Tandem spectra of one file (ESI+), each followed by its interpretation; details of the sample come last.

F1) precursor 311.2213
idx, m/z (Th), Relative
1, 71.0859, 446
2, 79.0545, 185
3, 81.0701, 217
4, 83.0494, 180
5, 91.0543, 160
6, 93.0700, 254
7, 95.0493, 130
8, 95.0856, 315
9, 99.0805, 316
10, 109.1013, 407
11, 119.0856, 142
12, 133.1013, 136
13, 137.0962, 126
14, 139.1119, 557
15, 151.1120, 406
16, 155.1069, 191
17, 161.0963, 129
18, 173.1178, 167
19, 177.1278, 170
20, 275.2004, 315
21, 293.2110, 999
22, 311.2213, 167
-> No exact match. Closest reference: FA 18:2;O ([M+H]+ 297.2424), shifted by +13.9793 (+O -H2). Formula C18H30O4, [M+H]+. The scaffold is a hypothesis. It comes off at 613 s.
Peak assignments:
m/z 71.0859 C5H11+
m/z 79.0545 C6H7+
m/z 81.0701 C6H9+
m/z 83.0494 C5H7O+
m/z 91.0543 C7H7+
m/z 93.0700 C7H9+
m/z 95.0493 C6H7O+
m/z 95.0856 C7H11+
m/z 99.0805 C6H11O+
m/z 109.1013 C8H13+
m/z 119.0856 C9H11+
m/z 133.1013 C10H13+
m/z 137.0962 C9H13O+
m/z 151.1120 C10H15O+
m/z 161.0963 C11H13O+
m/z 177.1278 C12H17O+
m/z 275.2004 C18H27O2+
m/z 293.2110 C18H29O3+
m/z 311.2213 C18H31O4+ precursor

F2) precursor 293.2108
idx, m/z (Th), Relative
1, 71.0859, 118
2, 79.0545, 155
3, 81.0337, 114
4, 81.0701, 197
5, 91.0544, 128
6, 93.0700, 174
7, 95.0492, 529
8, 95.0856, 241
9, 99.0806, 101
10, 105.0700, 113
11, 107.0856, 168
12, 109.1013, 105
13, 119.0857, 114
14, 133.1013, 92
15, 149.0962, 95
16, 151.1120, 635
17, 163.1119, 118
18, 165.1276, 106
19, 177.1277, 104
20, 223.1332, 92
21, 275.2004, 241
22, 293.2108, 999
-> Ion formula C18H29O3+; adduct and structure open. It comes off at 613 s.
Peak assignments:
m/z 71.0859 C5H11+
m/z 79.0545 C6H7+
m/z 81.0337 C5H5O+
m/z 81.0701 C6H9+
m/z 91.0544 C7H7+
m/z 93.0700 C7H9+
m/z 95.0492 C6H7O+
m/z 95.0856 C7H11+
m/z 99.0806 C6H11O+
m/z 105.0700 C8H9+
m/z 107.0856 C8H11+
m/z 109.1013 C8H13+
m/z 119.0857 C9H11+
m/z 133.1013 C10H13+
m/z 149.0962 C10H13O+
m/z 151.1120 C10H15O+
m/z 163.1119 C11H15O+
m/z 165.1276 C11H17O+
m/z 177.1277 C12H17O+
m/z 223.1332 C13H19O3+
m/z 275.2004 C18H27O2+
m/z 293.2108 C18H29O3+ precursor

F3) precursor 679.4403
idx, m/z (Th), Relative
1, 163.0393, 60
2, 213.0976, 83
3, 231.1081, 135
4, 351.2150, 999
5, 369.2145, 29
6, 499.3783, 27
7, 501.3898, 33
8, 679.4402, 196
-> Unknown. It comes off at 615 s.

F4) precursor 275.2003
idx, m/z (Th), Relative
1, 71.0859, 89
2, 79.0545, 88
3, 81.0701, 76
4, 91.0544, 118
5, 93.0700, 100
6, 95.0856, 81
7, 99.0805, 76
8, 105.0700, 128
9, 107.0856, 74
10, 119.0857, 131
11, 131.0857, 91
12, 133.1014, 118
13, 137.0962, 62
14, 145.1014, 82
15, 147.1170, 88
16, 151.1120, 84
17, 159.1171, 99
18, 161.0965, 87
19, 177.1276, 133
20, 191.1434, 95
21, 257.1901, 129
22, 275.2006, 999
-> Ion formula C18H27O2+; adduct and structure open. It comes off at 614 s.
Peak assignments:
m/z 71.0859 C5H11+
m/z 79.0545 C6H7+
m/z 81.0701 C6H9+
m/z 91.0544 C7H7+
m/z 93.0700 C7H9+
m/z 95.0856 C7H11+
m/z 99.0805 C6H11O+
m/z 105.0700 C8H9+
m/z 107.0856 C8H11+
m/z 119.0857 C9H11+
m/z 131.0857 C10H11+
m/z 133.1014 C10H13+
m/z 137.0962 C9H13O+
m/z 145.1014 C11H13+
m/z 147.1170 C11H15+
m/z 151.1120 C10H15O+
m/z 159.1171 C12H15+
m/z 161.0965 C11H13O+
m/z 177.1276 C12H17O+
m/z 191.1434 C13H19O+
m/z 257.1901 C18H25O+
m/z 275.2006 C18H27O2+ precursor

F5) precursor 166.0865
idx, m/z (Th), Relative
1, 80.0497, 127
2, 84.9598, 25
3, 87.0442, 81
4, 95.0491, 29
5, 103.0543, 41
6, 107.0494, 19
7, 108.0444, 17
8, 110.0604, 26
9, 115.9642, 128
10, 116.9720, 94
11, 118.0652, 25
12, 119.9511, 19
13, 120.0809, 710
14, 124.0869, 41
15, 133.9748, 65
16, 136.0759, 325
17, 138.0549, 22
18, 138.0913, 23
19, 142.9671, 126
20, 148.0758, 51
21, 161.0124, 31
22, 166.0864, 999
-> Ion formula C9H12NO2+; adduct and structure open. It comes off at 612 s.
Peak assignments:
m/z 80.0497 C5H6N+
m/z 87.0442 C4H7O2+
m/z 95.0491 C6H7O+
m/z 103.0543 C8H7+
m/z 120.0809 C8H10N+
m/z 136.0759 C8H10NO+
m/z 148.0758 C9H10NO+
m/z 166.0864 C9H12NO2+ precursor

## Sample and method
Species: Solanum lycopersicum
Instrument: Q Exactive
Preparation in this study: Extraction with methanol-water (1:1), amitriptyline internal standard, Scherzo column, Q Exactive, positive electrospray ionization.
Run details: method: Scherzo column, positive ESI, Q Exactive; extract: methanol-water (1:1); material: Seed
Project: Tomato Endophyte Positive Mode
